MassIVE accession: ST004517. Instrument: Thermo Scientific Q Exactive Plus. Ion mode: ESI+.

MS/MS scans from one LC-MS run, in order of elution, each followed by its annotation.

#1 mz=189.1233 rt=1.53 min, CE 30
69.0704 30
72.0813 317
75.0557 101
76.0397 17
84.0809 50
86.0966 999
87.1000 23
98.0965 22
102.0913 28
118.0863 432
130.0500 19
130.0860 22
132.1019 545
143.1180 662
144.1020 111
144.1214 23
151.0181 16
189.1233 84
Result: [M+H]+ of Gly-Ile (C8H16N2O3); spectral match. O=C(O)C(NC(=O)CN)C(C)CC Stereochemistry is not determined. Belongs to Organic acids and derivatives > Carboxylic acids and derivatives.
Peaks: 189.1233 C8H17N2O3+ (precursor); 144.1020 C7H14NO2+ (loss of CH3NO); 143.1180 C7H15N2O+ (loss of CH2O2); 132.1019 C6H14NO2+ (loss of C2H3NO); 130.0860 C6H12NO2+ (loss of C2H5NO); 130.0500 C5H8NO3+ (loss of C3H9N); 118.0863 C5H12NO2+ (loss of C3H5NO); 86.0966 C5H12N+; 84.0809 C5H10N+; 75.0557 C2H7N2O+; 72.0813 C4H10N+; 69.0704 C5H9+

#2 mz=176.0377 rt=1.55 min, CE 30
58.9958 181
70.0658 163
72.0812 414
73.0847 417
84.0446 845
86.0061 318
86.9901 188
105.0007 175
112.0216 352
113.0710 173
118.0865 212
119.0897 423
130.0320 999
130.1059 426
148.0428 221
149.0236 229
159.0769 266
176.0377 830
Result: The ion is C6H10NO3S+. Likely class: Carboxylic acids and derivatives. (p = 0.99).
Candidates, with the chance of each: 12% 2-acetyl-1,3-thiazolidine-4-carboxylic acid, CC(=O)C1NC(C(=O)O)CS1 as [M+H]+; 3% Lactoylcysteine, CC(O)C(=O)NC(CS)C(=O)O as [M+H-H2O]+; 85% none of these
Peaks: 176.0377 C6H10NO3S+ (precursor); 148.0428 C5H10NO2S+ (loss of CO); 130.0320 C5H8NOS+ (loss of CH2O2); 112.0216 C5H6NS+ (loss of CH2O2 + H2O); 105.0007 C3H5O2S+ (loss of C3H5NO); 86.9901 C3H3OS+ (loss of C3H7NO2); 86.0061 C3H4NS+ (loss of C3H6O3); 84.0446 C4H6NO+ (loss of C2H4O2S); 72.0812 C4H10N+; 70.0658 C4H8N+; 58.9958 C2H3S+

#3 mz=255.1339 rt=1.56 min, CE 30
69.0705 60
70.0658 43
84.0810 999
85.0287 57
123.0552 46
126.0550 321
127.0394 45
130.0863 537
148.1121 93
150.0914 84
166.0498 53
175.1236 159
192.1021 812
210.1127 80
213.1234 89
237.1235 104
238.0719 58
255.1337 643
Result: Likely formula C12H18N2O4 ([M+H]+, ion C12H19N2O4+). Likely class: Carboxylic acids and derivatives. (p = 0.92).
Candidates for C12H18N2O4 [M+H]+, with the chance of each: 13% Pyridosine, Cc1cc(=O)c(O)cn1CCCCC(N)C(=O)O; 3% 6-(2-acetyl-3-hydroxypyrrol-1-yl)-2-aminohexanoic acid, CC(=O)c1c(O)ccn1CCCCC(N)C(=O)O; 84% none of these
Peaks: 255.1337 C12H19N2O4+ (precursor); 237.1235 C12H17N2O3+ (loss of H2O); 213.1234 C10H17N2O3+ (loss of C2H2O); 210.1127 C11H16NO3+ (loss of CH3NO); 192.1021 C11H14NO2+ (loss of CH5NO2); 175.1236 C11H15N2+ (loss of CH4O4); 166.0498 C8H8NO3+ (loss of C4H11NO); 150.0914 C9H12NO+; 148.1121 C10H14N+; 130.0863 C6H12NO2+; 127.0394 C6H7O3+; 126.0550 C6H8NO2+; 123.0552 C6H7N2O+; 85.0287 C4H5O2+; 84.0810 C5H10N+; 70.0658 C4H8N+; 69.0705 C5H9+

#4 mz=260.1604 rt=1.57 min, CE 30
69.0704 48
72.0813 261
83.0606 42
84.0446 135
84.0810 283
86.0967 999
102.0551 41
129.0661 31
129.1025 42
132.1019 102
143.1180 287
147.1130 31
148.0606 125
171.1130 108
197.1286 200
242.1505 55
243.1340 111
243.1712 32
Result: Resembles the [M+H]+ spectrum of Gly-Ile (CCC(C)C(NC(=O)CN)C(=O)O, m/z 189.1234); the precursor differs by +C3H5NO. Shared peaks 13, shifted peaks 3. Ion C11H22N3O4+, neutral C11H21N3O4. The formula is firmer than the structure.
Peaks: 243.1340 C11H19N2O4+ (loss of NH3); 242.1505 C11H20N3O3+ (loss of H2O); 197.1286 C10H17N2O2+ (loss of CH5NO2); 171.1130 C8H15N2O2+ (loss of C3H7NO2); 147.1130 C6H15N2O2+; 143.1180 C7H15N2O+; 132.1019 C6H14NO2+; 129.1025 C6H13N2O+; 102.0551 C4H8NO2+; 86.0967 C5H12N+; 84.0810 C5H10N+; 84.0446 C4H6NO+; 72.0813 C4H10N+; 69.0704 C5H9+

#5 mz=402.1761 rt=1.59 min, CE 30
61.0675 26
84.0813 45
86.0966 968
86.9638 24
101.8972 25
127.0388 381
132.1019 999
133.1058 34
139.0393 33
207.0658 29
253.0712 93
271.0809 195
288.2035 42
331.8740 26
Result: The ion is best explained as C18H28NO9+.
Peaks: 271.0809 C12H15O7+; 253.0712 C12H13O6+; 127.0388 C6H7O3+
